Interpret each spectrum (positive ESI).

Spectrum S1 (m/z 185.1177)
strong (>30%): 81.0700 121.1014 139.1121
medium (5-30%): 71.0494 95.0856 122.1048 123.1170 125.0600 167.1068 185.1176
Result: Ion C10H17O3+, likely [M+H]+ of C10H16O3; structure open. It comes off at 151 s.
Annotated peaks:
  185.1176 C10H17O3+ precursor
  167.1068 C10H15O2+ (H2O lost)
  139.1121 C9H15O+ (CH2O2 lost)
  125.0600 C7H9O2+ (C3H8O lost)
  123.1170 C9H15+ (CH2O3 lost)
  121.1014 C9H13+ (CH2O2 + H2O lost)
  95.0856 C7H11+ (C3H6O3 lost)
  81.0700 C6H9+ (C4H8O3 lost)
  71.0494 C4H7O+ (C6H10O2 lost)

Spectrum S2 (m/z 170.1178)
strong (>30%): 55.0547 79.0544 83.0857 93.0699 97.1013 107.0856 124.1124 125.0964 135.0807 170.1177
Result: The ion is C9H16NO2+. It comes off at 151 s.
Ranked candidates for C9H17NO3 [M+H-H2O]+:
  9-amino-9-oxononanoic acid, NC(=O)CCCCCCCC(=O)O (0.10)
  none of these (0.90)
Annotated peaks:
  170.1177 C9H16NO2+ precursor
  135.0807 C9H11O+ (H2O + NH3 lost)
  125.0964 C8H13O+ (CH3NO lost)
  124.1124 C8H14N+ (CH2O2 lost)
  107.0856 C8H11+ (CH5NO2 lost)
  97.1013 C7H13+ (C2H3NO2 lost)
  93.0699 C7H9+ (C2H7NO2 lost)
  83.0857 C6H11+ (C3H5NO2 lost)
  79.0544 C6H7+ (C3H9NO2 lost)
  55.0547 C4H7+ (C5H9NO2 lost)

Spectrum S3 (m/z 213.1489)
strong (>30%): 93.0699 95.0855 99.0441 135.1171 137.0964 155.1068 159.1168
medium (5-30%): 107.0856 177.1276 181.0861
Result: The ion is C12H21O3+. It comes off at 154 s.
Annotated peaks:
  177.1276 C12H17O+ (2 H2O lost)
  159.1168 C12H15+ (3 H2O lost)
  155.1068 C9H15O2+ (C3H6O lost)
  137.0964 C9H13O+ (C3H8O2 lost)
  135.1171 C10H15+ (C2H6O3 lost)
  107.0856 C8H11+ (C4H10O3 lost)
  99.0441 C5H7O2+ (C7H14O lost)
  95.0855 C7H11+ (C5H10O3 lost)
  93.0699 C7H9+ (C5H12O3 lost)

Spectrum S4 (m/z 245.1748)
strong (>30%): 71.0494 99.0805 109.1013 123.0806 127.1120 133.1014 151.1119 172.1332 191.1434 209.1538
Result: Ion C13H25O4+, likely [M+H]+ of C13H24O4; structure open. It comes off at 162 s.
Annotated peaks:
  209.1538 C13H21O2+ (2 H2O lost)
  191.1434 C13H19O+ (3 H2O lost)
  151.1119 C10H15O+ (C3H10O3 lost)
  133.1014 C10H13+ (C3H12O4 lost)
  127.1120 C8H15O+ (C5H10O3 lost)
  123.0806 C8H11O+ (C5H14O3 lost)
  109.1013 C8H13+ (C5H12O4 lost)
  99.0805 C6H11O+ (C7H14O3 lost)
  71.0494 C4H7O+ (C9H18O3 lost)

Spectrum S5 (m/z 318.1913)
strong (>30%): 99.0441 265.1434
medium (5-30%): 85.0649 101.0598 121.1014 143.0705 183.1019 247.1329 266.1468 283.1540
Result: Ion C15H28NO6+, likely [M+NH4]+ of C15H24O6; structure open. It comes off at 165 s.
Annotated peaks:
  283.1540 C15H23O5+ (H2O + NH3 lost)
  265.1434 C15H21O4+ (2 H2O + NH3 lost)
  247.1329 C15H19O3+ (H9NO3 lost)
  183.1019 C10H15O3+ (C5H13NO3 lost)
  143.0705 C7H11O3+ (C8H17NO3 lost)
  121.1014 C9H13+ (C6H15NO6 lost)
  101.0598 C5H9O2+
  99.0441 C5H7O2+
  85.0649 C5H9O+

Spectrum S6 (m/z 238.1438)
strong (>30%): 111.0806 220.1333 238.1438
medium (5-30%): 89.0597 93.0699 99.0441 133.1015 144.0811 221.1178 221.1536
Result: The ion is C13H20NO3+. It comes off at 154 s.
Annotated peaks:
  238.1438 C13H20NO3+ precursor
  221.1178 C13H17O3+ (NH3 lost)
  220.1333 C13H18NO2+ (H2O lost)
  144.0811 C10H10N+ (C3H10O3 lost)
  133.1015 C10H13+ (C3H7NO3 lost)
  111.0806 C7H11O+ (C6H9NO2 lost)
  99.0441 C5H7O2+ (C8H13NO lost)
  93.0699 C7H9+ (C6H11NO3 lost)

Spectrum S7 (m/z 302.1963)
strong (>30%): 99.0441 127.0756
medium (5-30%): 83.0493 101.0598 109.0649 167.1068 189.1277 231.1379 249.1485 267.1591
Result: Ion C15H28NO5+, likely [M+NH4]+ of C15H24O5; structure open. It comes off at 166 s.
Ranked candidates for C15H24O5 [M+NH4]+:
  14-hydroxypentadecane-2,5,8,11-tetrone, CC(=O)CCC(=O)CCC(=O)CCC(=O)CCC(C)O (0.15)
  none of these (0.85)
Annotated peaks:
  267.1591 C15H23O4+ (H2O + NH3 lost)
  249.1485 C15H21O3+ (2 H2O + NH3 lost)
  231.1379 C15H19O2+ (H9NO3 lost)
  189.1277 C13H17O+ (C2H11NO4 lost)
  167.1068 C10H15O2+ (C5H13NO3 lost)
  127.0756 C7H11O2+ (C8H17NO3 lost)
  109.0649 C7H9O+ (C8H19NO4 lost)
  101.0598 C5H9O2+
  99.0441 C5H7O2+
  83.0493 C5H7O+

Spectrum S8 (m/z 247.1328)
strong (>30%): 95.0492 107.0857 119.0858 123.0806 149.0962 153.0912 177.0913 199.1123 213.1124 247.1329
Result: The ion is C15H19O3+. It comes off at 148 s.
Annotated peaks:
  247.1329 C15H19O3+ precursor
  199.1123 C14H15O+ (CH4O2 lost)
  177.0913 C11H13O2+ (C4H6O lost)
  153.0912 C9H13O2+ (C6H6O lost)
  149.0962 C10H13O+ (C5H6O2 lost)
  123.0806 C8H11O+ (C7H8O2 lost)
  119.0858 C9H11+ (C6H8O3 lost)
  107.0857 C8H11+ (C7H8O3 lost)
  95.0492 C6H7O+ (C9H12O2 lost)

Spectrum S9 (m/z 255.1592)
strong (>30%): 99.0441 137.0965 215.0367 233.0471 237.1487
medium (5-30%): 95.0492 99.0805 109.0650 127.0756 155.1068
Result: The ion is C14H23O4+. It comes off at 162 s.
Ranked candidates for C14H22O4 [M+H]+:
  tetradecane-2,5,8,11-tetrone, CCCC(=O)CCC(=O)CCC(=O)CCC(C)=O (0.08)
  tetradecane-2,5,10,13-tetrone, CC(=O)CCC(=O)CCCCC(=O)CCC(C)=O (0.07)
  none of these (0.85)
Annotated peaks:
  237.1487 C14H21O3+ (H2O lost)
  155.1068 C9H15O2+ (C5H8O2 lost)
  137.0965 C9H13O+ (C5H10O3 lost)
  127.0756 C7H11O2+ (C7H12O2 lost)
  109.0650 C7H9O+ (C7H14O3 lost)
  99.0805 C6H11O+ (C8H12O3 lost)
  99.0441 C5H7O2+ (C9H16O2 lost)
  95.0492 C6H7O+ (C8H16O3 lost)

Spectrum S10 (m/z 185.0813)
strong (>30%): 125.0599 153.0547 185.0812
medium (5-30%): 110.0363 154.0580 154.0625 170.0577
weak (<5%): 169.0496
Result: Ion C9H13O4+, likely [M+H]+ of C9H12O4; structure open. It comes off at 159 s.
Ranked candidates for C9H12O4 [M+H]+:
  3,4,5-Trimethoxyphenol, COc1cc(O)cc(OC)c1OC (0.28)
  2,4,5-trimethoxyphenol, COc1cc(OC)c(OC)cc1O (0.14)
  2,4,6-Trimethoxyphenol, COc1cc(OC)c(O)c(OC)c1 (0.03)
  none of these (0.55)
Annotated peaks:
  185.0812 C9H13O4+ precursor
  169.0496 C8H9O4+ (CH4 lost)
  154.0625 C8H10O3+•
  153.0547 C8H9O3+ (CH4O lost)
  125.0599 C7H9O2+ (C2H4O2 lost)

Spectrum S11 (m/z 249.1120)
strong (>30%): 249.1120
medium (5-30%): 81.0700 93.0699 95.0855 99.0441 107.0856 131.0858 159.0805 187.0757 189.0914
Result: The ion is C14H17O4+. It comes off at 159 s.
Annotated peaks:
  249.1120 C14H17O4+ precursor
  189.0914 C12H13O2+ (C2H4O2 lost)
  187.0757 C12H11O2+ (C2H6O2 lost)
  159.0805 C11H11O+ (C3H6O3 lost)
  131.0858 C10H11+ (C4H6O4 lost)
  107.0856 C8H11+ (C6H6O4 lost)
  99.0441 C5H7O2+ (C9H10O2 lost)
  95.0855 C7H11+ (C7H6O4 lost)
  93.0699 C7H9+ (C7H8O4 lost)
  81.0700 C6H9+ (C8H8O4 lost)

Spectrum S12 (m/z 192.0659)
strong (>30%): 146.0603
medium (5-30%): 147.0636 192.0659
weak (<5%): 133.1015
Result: Ion C10H10NO3+, likely [M+H]+ of C10H9NO3; structure open. It comes off at 144 s.
Ranked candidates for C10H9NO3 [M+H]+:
  5-hydroxyindole-3-acetic acid, O=C(O)Cc1c[nH]c2ccc(O)cc12 (0.43)
  (2-oxo-2,3-dihydro-1H-indol-3-yl)acetic acid, O=C(O)CC1C(O)=Nc2ccccc21 (0.12)
  none of these (0.45)
Annotated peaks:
  192.0659 C10H10NO3+ precursor
  146.0603 C9H8NO+ (CH2O2 lost)

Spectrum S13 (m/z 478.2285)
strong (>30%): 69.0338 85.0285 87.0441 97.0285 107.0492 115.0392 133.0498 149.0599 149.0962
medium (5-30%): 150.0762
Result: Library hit: CC(CCc1ccc(O)cc1)OC1OC(COC2OCC(O)(CO)C2O)C(O)C(O)C1O; C21H32O11; [M+NH4]+. A positional isomer or stereoisomer could give the same spectrum. Belongs to Lipids and lipid-like molecules > Fatty Acyls. It comes off at 152 s.
Annotated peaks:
  150.0762 C5H12NO4+
  149.0962 C10H13O+
  149.0599 C9H9O2+
  133.0498 C5H9O4+
  115.0392 C5H7O3+
  107.0492 C7H7O+
  97.0285 C5H5O2+
  87.0441 C4H7O2+
  85.0285 C4H5O2+
  69.0338 C4H5O+

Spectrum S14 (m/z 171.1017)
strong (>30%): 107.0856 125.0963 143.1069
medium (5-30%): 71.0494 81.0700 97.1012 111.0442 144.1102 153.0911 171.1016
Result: The ion is C9H15O3+. It comes off at 158 s.
Annotated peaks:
  171.1016 C9H15O3+ precursor
  153.0911 C9H13O2+ (H2O lost)
  143.1069 C8H15O2+ (CO lost)
  125.0963 C8H13O+ (CH2O2 lost)
  111.0442 C6H7O2+ (C3H8O lost)
  107.0856 C8H11+ (CH2O2 + H2O lost)
  97.1012 C7H13+ (C2H2O3 lost)
  81.0700 C6H9+ (C3H6O3 lost)
  71.0494 C4H7O+ (C5H8O2 lost)

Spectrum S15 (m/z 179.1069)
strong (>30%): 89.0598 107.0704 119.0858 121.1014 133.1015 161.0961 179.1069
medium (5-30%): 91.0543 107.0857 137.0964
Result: The ion is C11H15O2+. It comes off at 160 s.
Annotated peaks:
  179.1069 C11H15O2+ precursor
  161.0961 C11H13O+ (H2O lost)
  137.0964 C9H13O+ (C2H2O lost)
  133.1015 C10H13+ (CH2O2 lost)
  121.1014 C9H13+ (C2H2O2 lost)
  119.0858 C9H11+ (C2H4O2 lost)
  107.0857 C8H11+ (C3H4O2 lost)
  91.0543 C7H7+ (C4H8O2 lost)

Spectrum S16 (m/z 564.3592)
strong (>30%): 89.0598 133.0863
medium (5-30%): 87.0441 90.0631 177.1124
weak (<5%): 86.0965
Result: Formula C24H50O13, ion [M+NH4]+. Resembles dodecaethylene glycol (OCCOCCOCCOCCOCCOCCOCCOCCOCCOCCOCCOCCO) but not peak for peak; possibly an isomer. Belongs to Organic oxygen compounds / Organooxygen compounds. It comes off at 163 s.
Annotated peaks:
  177.1124 C8H17O4+
  133.0863 C6H13O3+
  89.0598 C4H9O2+
  87.0441 C4H7O2+

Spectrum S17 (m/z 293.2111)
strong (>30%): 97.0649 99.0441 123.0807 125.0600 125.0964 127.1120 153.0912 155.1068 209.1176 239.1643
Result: The ion is C18H29O3+. It comes off at 162 s.
Annotated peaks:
  239.1643 C14H23O3+ (C4H6 lost)
  209.1176 C12H17O3+ (C6H12 lost)
  155.1068 C9H15O2+ (C9H14O lost)
  153.0912 C9H13O2+ (C9H16O lost)
  127.1120 C8H15O+ (C10H14O2 lost)
  125.0964 C8H13O+ (C10H16O2 lost)
  125.0600 C7H9O2+ (C11H20O lost)
  123.0807 C8H11O+ (C10H18O2 lost)
  99.0441 C5H7O2+ (C13H22O lost)
  97.0649 C6H9O+ (C12H20O2 lost)

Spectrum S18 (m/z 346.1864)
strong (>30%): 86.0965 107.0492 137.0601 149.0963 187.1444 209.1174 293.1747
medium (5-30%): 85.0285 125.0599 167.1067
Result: The ion is C16H28NO7+. It comes off at 153 s.
Annotated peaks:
  209.1174 C12H17O3+ (C4H11NO4 lost)
  167.1067 C10H15O2+ (C6H13NO5 lost)
  149.0963 C10H13O+ (C6H15NO6 lost)
  137.0601 C8H9O2+
  125.0599 C7H9O2+
  107.0492 C7H7O+
  85.0285 C4H5O2+

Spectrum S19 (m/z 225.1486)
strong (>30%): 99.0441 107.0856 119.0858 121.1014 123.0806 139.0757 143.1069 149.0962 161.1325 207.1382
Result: The ion is C13H21O3+. It comes off at 149 s.
Annotated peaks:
  207.1382 C13H19O2+ (H2O lost)
  161.1325 C12H17+ (CH2O2 + H2O lost)
  149.0962 C10H13O+ (C3H8O2 lost)
  143.1069 C8H15O2+ (C5H6O lost)
  139.0757 C8H11O2+ (C5H10O lost)
  123.0806 C8H11O+ (C5H10O2 lost)
  121.1014 C9H13+ (C4H8O3 lost)
  119.0858 C9H11+ (C4H10O3 lost)
  107.0856 C8H11+ (C5H10O3 lost)
  99.0441 C5H7O2+ (C8H14O lost)

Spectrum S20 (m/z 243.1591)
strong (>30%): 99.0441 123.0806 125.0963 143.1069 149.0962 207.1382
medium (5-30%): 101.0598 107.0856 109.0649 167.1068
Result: Ion C13H23O4+, likely [M+H]+ of C13H22O4; structure open. It comes off at 147 s.
Annotated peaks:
  207.1382 C13H19O2+ (2 H2O lost)
  167.1068 C10H15O2+ (C3H8O2 lost)
  149.0962 C10H13O+ (C3H10O3 lost)
  143.1069 C8H15O2+ (C5H8O2 lost)
  125.0963 C8H13O+ (C5H10O3 lost)
  123.0806 C8H11O+ (C5H12O3 lost)
  109.0649 C7H9O+ (C6H14O3 lost)
  107.0856 C8H11+ (C5H12O4 lost)
  101.0598 C5H9O2+ (C8H14O2 lost)
  99.0441 C5H7O2+ (C8H16O2 lost)

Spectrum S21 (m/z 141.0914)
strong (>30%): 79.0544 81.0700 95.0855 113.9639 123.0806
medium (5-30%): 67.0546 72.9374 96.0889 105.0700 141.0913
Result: The ion is C8H13O2+. It comes off at 147 s.
Annotated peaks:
  141.0913 C8H13O2+ precursor
  123.0806 C8H11O+ (H2O lost)
  105.0700 C8H9+ (2 H2O lost)
  95.0855 C7H11+ (CH2O2 lost)
  81.0700 C6H9+ (C2H4O2 lost)
  79.0544 C6H7+ (C2H6O2 lost)
  67.0546 C5H7+ (C3H6O2 lost)

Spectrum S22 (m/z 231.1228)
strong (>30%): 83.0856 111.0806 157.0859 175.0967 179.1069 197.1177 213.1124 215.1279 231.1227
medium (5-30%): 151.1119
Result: Level 4: C11H18O5 | [M+H]+. It comes off at 150 s.
Annotated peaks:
  231.1227 C11H19O5+ precursor
  213.1124 C11H17O4+ (H2O lost)
  175.0967 C8H15O4+ (C3H4O lost)
  157.0859 C8H13O3+ (C3H6O2 lost)
  151.1119 C10H15O+ (CH4O4 lost)
  111.0806 C7H11O+ (C4H8O4 lost)
  83.0856 C6H11+ (C5H8O5 lost)

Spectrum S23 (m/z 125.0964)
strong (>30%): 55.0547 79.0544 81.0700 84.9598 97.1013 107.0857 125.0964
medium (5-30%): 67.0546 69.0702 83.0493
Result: The ion is C8H13O+. May be an in-source fragment. It comes off at 161 s.
Annotated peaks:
  125.0964 C8H13O+ precursor
  107.0857 C8H11+ (H2O lost)
  97.1013 C7H13+ (CO lost)
  83.0493 C5H7O+ (C3H6 lost)
  81.0700 C6H9+ (C2H4O lost)
  79.0544 C6H7+ (C2H6O lost)
  69.0702 C5H9+ (C3H4O lost)
  67.0546 C5H7+ (C3H6O lost)
  55.0547 C4H7+ (C4H6O lost)

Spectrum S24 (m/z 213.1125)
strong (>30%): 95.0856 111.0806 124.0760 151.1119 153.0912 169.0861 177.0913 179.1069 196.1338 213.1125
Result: The ion is C11H17O4+. It comes off at 150 s.
Annotated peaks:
  213.1125 C11H17O4+ precursor
  177.0913 C11H13O2+ (2 H2O lost)
  169.0861 C9H13O3+ (C2H4O lost)
  153.0912 C9H13O2+ (C2H4O2 lost)
  151.1119 C10H15O+ (CH2O3 lost)
  111.0806 C7H11O+ (C4H6O3 lost)
  95.0856 C7H11+ (C4H6O4 lost)

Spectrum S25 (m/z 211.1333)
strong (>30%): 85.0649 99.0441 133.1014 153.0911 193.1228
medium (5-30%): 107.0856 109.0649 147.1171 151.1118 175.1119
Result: The ion is C12H19O3+. It comes off at 159 s.
Annotated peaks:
  193.1228 C12H17O2+ (H2O lost)
  175.1119 C12H15O+ (2 H2O lost)
  153.0911 C9H13O2+ (C3H6O lost)
  151.1118 C10H15O+ (C2H4O2 lost)
  147.1171 C11H15+ (CH2O2 + H2O lost)
  133.1014 C10H13+ (C2H6O3 lost)
  109.0649 C7H9O+ (C5H10O2 lost)
  107.0856 C8H11+ (C4H8O3 lost)
  99.0441 C5H7O2+ (C7H12O lost)
  85.0649 C5H9O+ (C7H10O2 lost)

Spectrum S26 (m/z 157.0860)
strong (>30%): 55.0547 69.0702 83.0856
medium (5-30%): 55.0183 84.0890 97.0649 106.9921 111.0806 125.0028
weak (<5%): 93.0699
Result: The ion is C8H13O3+. It comes off at 160 s.
Annotated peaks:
  111.0806 C7H11O+ (CH2O2 lost)
  97.0649 C6H9O+ (C2H4O2 lost)
  93.0699 C7H9+ (CH2O2 + H2O lost)
  83.0856 C6H11+ (C2H2O3 lost)
  69.0702 C5H9+ (C3H4O3 lost)
  55.0547 C4H7+ (C4H6O3 lost)
  55.0183 C3H3O+ (C5H10O2 lost)

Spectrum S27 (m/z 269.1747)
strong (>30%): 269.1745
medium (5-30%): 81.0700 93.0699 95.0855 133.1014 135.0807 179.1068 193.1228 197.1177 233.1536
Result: Ion C15H25O4+, likely [M+H]+ of C15H24O4; structure open. It comes off at 155 s.
Annotated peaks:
  269.1745 C15H25O4+ precursor
  233.1536 C15H21O2+ (2 H2O lost)
  197.1177 C11H17O3+ (C4H8O lost)
  193.1228 C12H17O2+ (C3H8O2 lost)
  179.1068 C11H15O2+ (C4H10O2 lost)
  135.0807 C9H11O+ (C6H14O3 lost)
  133.1014 C10H13+ (C5H12O4 lost)
  95.0855 C7H11+ (C8H14O4 lost)
  93.0699 C7H9+ (C8H16O4 lost)
  81.0700 C6H9+ (C9H16O4 lost)

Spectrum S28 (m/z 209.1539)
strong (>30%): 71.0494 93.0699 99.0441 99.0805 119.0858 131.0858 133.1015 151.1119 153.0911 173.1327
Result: The ion is C13H21O2+. It comes off at 149 s.
Annotated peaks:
  173.1327 C13H17+ (2 H2O lost)
  153.0911 C9H13O2+ (C4H8 lost)
  151.1119 C10H15O+ (C3H6O lost)
  133.1015 C10H13+ (C3H8O2 lost)
  131.0858 C10H11+ (C3H10O2 lost)
  119.0858 C9H11+ (C4H10O2 lost)
  99.0805 C6H11O+ (C7H10O lost)
  99.0441 C5H7O2+ (C8H14 lost)
  93.0699 C7H9+ (C6H12O2 lost)
  71.0494 C4H7O+ (C9H14O lost)

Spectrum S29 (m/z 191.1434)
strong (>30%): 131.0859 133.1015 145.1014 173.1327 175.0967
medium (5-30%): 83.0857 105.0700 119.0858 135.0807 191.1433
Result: The ion is C13H19O+. It comes off at 161 s.
Annotated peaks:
  191.1433 C13H19O+ precursor
  173.1327 C13H17+ (H2O lost)
  145.1014 C11H13+ (C2H6O lost)
  135.0807 C9H11O+ (C4H8 lost)
  133.1015 C10H13+ (C3H6O lost)
  131.0859 C10H11+ (C3H8O lost)
  119.0858 C9H11+ (C4H8O lost)
  105.0700 C8H9+ (C5H10O lost)
  83.0857 C6H11+ (C7H8O lost)

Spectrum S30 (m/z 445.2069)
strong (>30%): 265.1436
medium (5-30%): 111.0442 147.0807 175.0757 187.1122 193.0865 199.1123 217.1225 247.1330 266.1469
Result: C21H32O10, [M+H]+, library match (level 2). SMILES CC(C=CC1(O)C2(C)COC1(C)CC(OC1OC(CO)C(O)C(O)C1O)C2)=CC(=O)O Stereochemistry is not determined. (Lipids and lipid-like molecules / Prenol lipids). It comes off at 149 s.
Annotated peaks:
  265.1436 C15H21O4+ (C6H12O6 lost)
  247.1330 C15H19O3+ (C6H14O7 lost)
  217.1225 C14H17O2+
  199.1123 C14H15O+
  193.0865 C11H13O3+
  187.1122 C13H15O+
  175.0757 C11H11O2+
  147.0807 C10H11O+
  111.0442 C6H7O2+

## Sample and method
Organism or sample type: Homo sapiens
Acquired on: Q Exactive
Study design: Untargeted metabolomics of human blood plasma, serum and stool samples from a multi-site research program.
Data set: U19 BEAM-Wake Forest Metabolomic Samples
